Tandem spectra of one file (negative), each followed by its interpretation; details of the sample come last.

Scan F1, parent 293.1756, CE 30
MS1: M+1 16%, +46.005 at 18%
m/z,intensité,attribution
61.9881,25,
131.0036,17,
152.1862,16,
193.1595,100,C13H21O-
236.1061,20,C13H16O4-•
236.9516,18,
249.1863,67,C16H25O2- (CO2 lost)
293.1769,44,C17H25O4- precursor
Interpretation: Ion formula C17H25O4-; adduct and structure open. RT 1157 s.

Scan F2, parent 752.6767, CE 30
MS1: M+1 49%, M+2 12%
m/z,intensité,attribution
254.2488,4,C16H32NO-
450.4315,7,C29H56NO2-
644.6363,5,C43H82NO2-
692.6562,100,C44H86NO4- (C2H4O2 lost)
693.6597,15,
Interpretation: Likely formula C44H87NO4 ([M+CH3COO]-, ion C46H90NO6-). Likely class: Sphingolipids. RT 1161 s.

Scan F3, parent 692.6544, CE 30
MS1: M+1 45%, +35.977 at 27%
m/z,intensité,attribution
76.9625,6,
254.2487,7,C16H32NO-
379.3944,10,C26H51O-
407.3894,3,C27H51O2-
425.4003,6,C27H53O3-
450.4318,13,C29H56NO2-
466.4271,6,C29H56NO3-
644.6351,8,C43H82NO2- (CH4O2 lost)
674.6470,4,C44H84NO3- (H2O lost)
692.6564,100,C44H86NO4- precursor
Interpretation: Ion formula C44H86NO4-; adduct and structure open. Likely class: Sphingolipids. RT 1162 s.

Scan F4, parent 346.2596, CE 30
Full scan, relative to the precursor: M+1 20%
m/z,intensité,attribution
52.9379,10,
59.0139,100,C2H3O2-
81.0704,10,C6H9-
101.1187,8,
186.9215,10,
269.8615,11,
343.0391,11,
Interpretation: Ion formula C18H36NO5-; adduct and structure open. RT 1162 s.

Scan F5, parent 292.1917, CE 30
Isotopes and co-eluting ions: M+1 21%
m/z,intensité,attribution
59.0139,53,C2H3O2-
61.9884,89,
193.1602,49,C13H21O- (C4H5NO2 lost)
225.7569,30,
248.2025,100,C16H26NO- (CO2 lost)
Interpretation: Tentative composition C17H26NO3-. This ion alone may not settle the call. RT 1162 s.

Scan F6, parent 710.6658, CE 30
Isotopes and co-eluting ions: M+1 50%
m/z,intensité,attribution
363.3643,6,C25H47O-
381.3739,5,C25H49O2-
406.4056,21,C27H52NO-
422.4010,5,C27H52NO2-
602.6254,6,C41H80NO-
618.6208,9,C41H80NO2- (C3H8O3 lost)
650.6461,100,C42H84NO3- (C2H4O2 lost)
651.6495,19,
Interpretation: Lipid Cer 42:0;O2 (C42H85NO3, [M+CH3COO]-); chains and positions are not fixed. RT 1166 s.

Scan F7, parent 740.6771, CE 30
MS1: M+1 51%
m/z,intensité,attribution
680.6565,100,C43H86NO4- (C2H4O2 lost)
681.6602,13,
Interpretation: Likely formula C43H87NO4 ([M+CH3COO]-, ion C45H90NO6-). Likely class: Sphingolipids. RT 1169 s.

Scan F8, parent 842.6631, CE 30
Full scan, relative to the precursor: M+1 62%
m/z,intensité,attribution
267.2328,100,C17H31O2-
268.2380,7,
295.2660,5,
367.3592,4,C24H47O2-
395.3892,27,C26H51O2-
842.6697,14,C48H93NO8P- precursor
Interpretation: Likely formula C48H94NO8P ([M-H]-, ion C48H93NO8P-). Likely class: Glycerophospholipids. RT 1172 s.

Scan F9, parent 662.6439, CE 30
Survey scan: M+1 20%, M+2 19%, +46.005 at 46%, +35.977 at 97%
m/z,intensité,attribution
223.2067,33,C15H27O-
249.2215,22,C17H29O-
377.3795,23,C26H49O-
394.4062,22,C26H52NO-
395.3895,13,C26H51O2-
420.4209,97,C28H54NO-
436.4183,12,
630.6200,16,C42H80NO2- (CH4O lost)
632.6353,24,C42H82NO2- (CH2O lost)
662.6461,100,C43H84NO3- precursor
Interpretation: Likely formula C43H85NO3 ([M-H]-, ion C43H84NO3-). Likely class: Sphingolipids. RT 1174 s.

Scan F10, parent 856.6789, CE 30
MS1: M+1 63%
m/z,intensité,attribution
267.2331,37,C17H31O2-
281.2089,5,
281.2486,100,C18H33O2-
282.2524,5,
395.3893,37,C26H51O2-
409.4054,13,C27H53O2-
592.4395,4,
856.6824,16,C49H95NO8P- precursor
Interpretation: Lipid: PE 18:1_26:0 (C49H96NO8P, [M-H]-). RT 1183 s.

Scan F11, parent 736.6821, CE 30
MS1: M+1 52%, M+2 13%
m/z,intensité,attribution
223.2065,9,C15H27O-
249.2228,8,C17H29O-
391.3944,8,C27H51O-
408.4208,8,C27H54NO-
409.4051,6,C27H53O2-
434.4367,32,C29H56NO-
644.6377,7,
646.6509,10,C43H84NO2- (C3H6O3 lost)
676.6613,100,C44H86NO3- (C2H4O2 lost)
677.6655,17,
Interpretation: Likely formula C44H87NO3 ([M+CH3COO]-, ion C46H90NO5-). Likely class: Sphingolipids. RT 1183 s.

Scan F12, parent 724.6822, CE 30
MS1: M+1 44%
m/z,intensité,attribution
420.4217,15,C28H54NO-
616.6420,5,C42H82NO-
632.6334,8,C42H82NO2- (C3H8O3 lost)
664.6621,100,C43H86NO3- (C2H4O2 lost)
665.6646,12,
Interpretation: Lipid Cer 43:0;O2 (C43H87NO3, [M+CH3COO]-); chains and positions are not fixed. RT 1188 s.

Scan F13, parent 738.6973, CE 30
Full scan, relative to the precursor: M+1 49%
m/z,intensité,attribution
411.3840,6,C26H51O3-
434.4367,21,C29H56NO-
450.4324,4,C29H56NO2-
630.6613,5,
646.6505,9,C43H84NO2- (C3H8O3 lost)
678.6769,100,C44H88NO3- (C2H4O2 lost)
679.6814,17,
738.6981,23,C46H92NO5- precursor
Interpretation: Likely formula C44H89NO3 ([M+CH3COO]-, ion C46H92NO5-). Likely class: Sphingolipids. RT 1196 s.

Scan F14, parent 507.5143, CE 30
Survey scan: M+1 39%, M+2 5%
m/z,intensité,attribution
59.0138,11,C2H3O2-
61.9885,3,
82.0814,3,
507.5150,100,C34H67O2- precursor
Interpretation: Ion formula C34H67O2-; adduct and structure open. RT 1209 s.

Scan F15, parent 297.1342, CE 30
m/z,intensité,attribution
100.9737,39,
121.0297,100,C7H5O2-
215.0924,51,C10H15O5- (C5H6O lost)
Interpretation: Ion formula C15H21O6-; adduct and structure open. RT 1218 s.

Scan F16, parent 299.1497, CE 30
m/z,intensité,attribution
59.0138,100,C2H3O2-
157.0876,28,C8H13O3-
217.0035,66,
239.0403,21,
Interpretation: Ion formula C15H23O6-; adduct and structure open. RT 1262 s.

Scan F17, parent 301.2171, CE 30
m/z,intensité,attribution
59.0138,18,C2H3O2-
72.9932,14,
121.0294,100,C7H5O2-
131.0691,7,
255.7655,7,
301.2178,24,C20H29O2- precursor
Interpretation: Likely formula C20H30O2 ([M-H]-, ion C20H29O2-). RT 1318 s.

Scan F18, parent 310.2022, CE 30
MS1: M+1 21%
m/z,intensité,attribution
82.0920,14,
97.8915,14,
98.0248,100,C4H4NO2-
168.8457,13,
248.2030,19,C16H26NO- (CH2O3 lost)
266.2130,23,C16H28NO2- (CO2 lost)
267.1954,15,
270.9649,16,
Interpretation: Ion formula C17H28NO4-; adduct and structure open. RT 1320 s.

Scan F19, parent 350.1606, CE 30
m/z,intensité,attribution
59.0138,38,C2H3O2-
121.0292,100,C7H5O2-
132.0284,13,
199.9158,13,
271.9880,14,
274.3047,14,
292.1768,13,
Interpretation: Ion formula C18H24NO6-; adduct and structure open. RT 1329 s.

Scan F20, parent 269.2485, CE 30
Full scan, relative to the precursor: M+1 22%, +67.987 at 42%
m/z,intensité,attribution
57.0346,1,C3H5O-
59.0138,9,C2H3O2-
61.9884,2,
72.9932,1,
143.0713,1,
187.0987,1,
225.2226,2,C15H29O- (C2H4O lost)
236.8710,2,
237.8715,2,
269.2494,100,C17H33O2- precursor
Interpretation: Ion formula C17H33O2-; adduct and structure open. RT 1348 s.

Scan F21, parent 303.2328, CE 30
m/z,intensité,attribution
57.0131,30,
59.0139,45,C2H3O2-
121.0293,61,C7H5O2-
197.1134,35,
207.2408,31,
303.2346,100,C20H31O2- precursor
Interpretation: Ion formula C20H31O2-; adduct and structure open. RT 1373 s.

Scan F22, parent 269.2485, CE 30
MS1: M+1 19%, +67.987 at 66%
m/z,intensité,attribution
59.0139,10,C2H3O2-
72.9932,1,
143.0718,2,
184.0618,1,
187.0018,1,
187.0984,1,
225.2218,2,C15H29O- (C2H4O lost)
236.8716,1,
237.8719,1,
269.2495,100,C17H33O2- precursor
Interpretation: Ion formula C17H33O2-; adduct and structure open. RT 1391 s.

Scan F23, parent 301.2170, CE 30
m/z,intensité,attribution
59.0139,15,C2H3O2-
61.9884,11,
82.0920,8,
121.0295,100,C7H5O2-
172.8970,10,
176.8512,8,
301.2173,25,C20H29O2- precursor
Interpretation: Ion formula C20H29O2-; adduct and structure open. RT 1412 s.

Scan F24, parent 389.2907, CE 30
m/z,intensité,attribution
59.0138,100,C2H3O2-
143.9917,7,
Interpretation: Ion formula C21H41O6-; adduct and structure open. RT 1545 s.

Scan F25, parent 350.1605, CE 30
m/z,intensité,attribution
59.0139,66,C2H3O2-
61.9881,36,
121.0297,100,C7H5O2-
142.0563,22,
254.8160,22,
Interpretation: Ion formula C18H24NO6-; adduct and structure open. RT 1577 s.

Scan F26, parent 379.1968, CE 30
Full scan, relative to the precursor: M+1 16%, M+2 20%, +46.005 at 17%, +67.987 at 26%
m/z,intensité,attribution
57.0348,100,C3H5O-
59.0142,96,C2H3O2-
71.0504,75,C4H7O-
154.9606,76,
294.7811,66,
Interpretation: Ion formula C17H31O9-; adduct and structure open. RT 1583 s.

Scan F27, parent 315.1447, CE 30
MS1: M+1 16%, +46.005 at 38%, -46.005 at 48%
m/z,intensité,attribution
57.0346,8,C3H5O-
59.0138,100,C2H3O2-
73.0293,8,C3H5O2-
87.0086,26,C3H3O3-
87.0450,7,C4H7O2-
97.0658,6,C6H9O-
113.0608,7,C6H9O2-
143.0711,7,C7H11O3-
255.2336,8,
315.1446,21,C15H23O7- precursor
Interpretation: Tentative composition C15H23O7-. RT 1639 s.

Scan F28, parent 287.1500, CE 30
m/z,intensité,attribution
59.0138,100,C2H3O2-
97.0546,11,
137.0981,13,C9H13O-
178.0516,11,
Interpretation: Ion formula C14H23O6-; adduct and structure open. RT 1648 s.

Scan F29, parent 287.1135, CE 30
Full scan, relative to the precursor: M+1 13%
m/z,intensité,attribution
57.0346,8,C3H5O-
59.0138,100,C2H3O2-
73.0294,8,C3H5O2-
87.0086,21,C3H3O3-
97.0658,10,C6H9O-
99.0451,14,C5H7O2-
113.0606,9,C6H9O2-
203.9729,10,
227.9731,11,
287.1145,31,C13H19O7- precursor
Interpretation: Tentative composition C13H19O7-. RT 1663 s.

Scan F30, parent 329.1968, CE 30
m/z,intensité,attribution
59.0139,100,C2H3O2-
129.9429,23,
148.8914,21,
153.9436,22,
Interpretation: Ion formula C17H29O6-; adduct and structure open. RT 1670 s.

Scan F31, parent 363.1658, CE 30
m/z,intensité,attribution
59.0138,100,C2H3O2-
61.9886,54,
97.0664,44,C6H9O-
113.0600,54,C6H9O2-
269.0709,45,
Interpretation: Ion formula C16H27O9-; adduct and structure open. RT 1694 s.

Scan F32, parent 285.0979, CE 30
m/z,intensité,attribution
59.0139,100,C2H3O2-
87.0088,74,C3H3O3-
264.9620,60,
Interpretation: Ion formula C13H17O7-; adduct and structure open. RT 1731 s.

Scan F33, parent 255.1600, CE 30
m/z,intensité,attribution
87.0087,100,C3H3O3-
206.7968,73,
Interpretation: Ion formula C14H23O4-; adduct and structure open. This ion alone may not settle the call. RT 1794 s.

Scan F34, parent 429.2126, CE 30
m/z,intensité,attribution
59.0139,100,C2H3O2-
87.0087,49,C3H3O3-
109.0359,30,
238.2558,27,
Interpretation: Ion formula C21H33O9-; adduct and structure open. This ion alone may not settle the call. RT 1798 s.

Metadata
Organism or sample type: Caenorhabditis elegans
Mass spectrometer: Thermo Orbitrap ID-X Tribrid
Study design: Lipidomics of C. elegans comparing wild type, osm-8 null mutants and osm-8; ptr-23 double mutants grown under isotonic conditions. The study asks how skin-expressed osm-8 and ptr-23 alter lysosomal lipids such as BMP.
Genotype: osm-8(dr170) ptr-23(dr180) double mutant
Medium: NGM plates with OP50, 51 mM NaCl
Material: whole worms (day 1 adults)
Method: negative mode lipidomics, C18
Time: day 1 adult
Data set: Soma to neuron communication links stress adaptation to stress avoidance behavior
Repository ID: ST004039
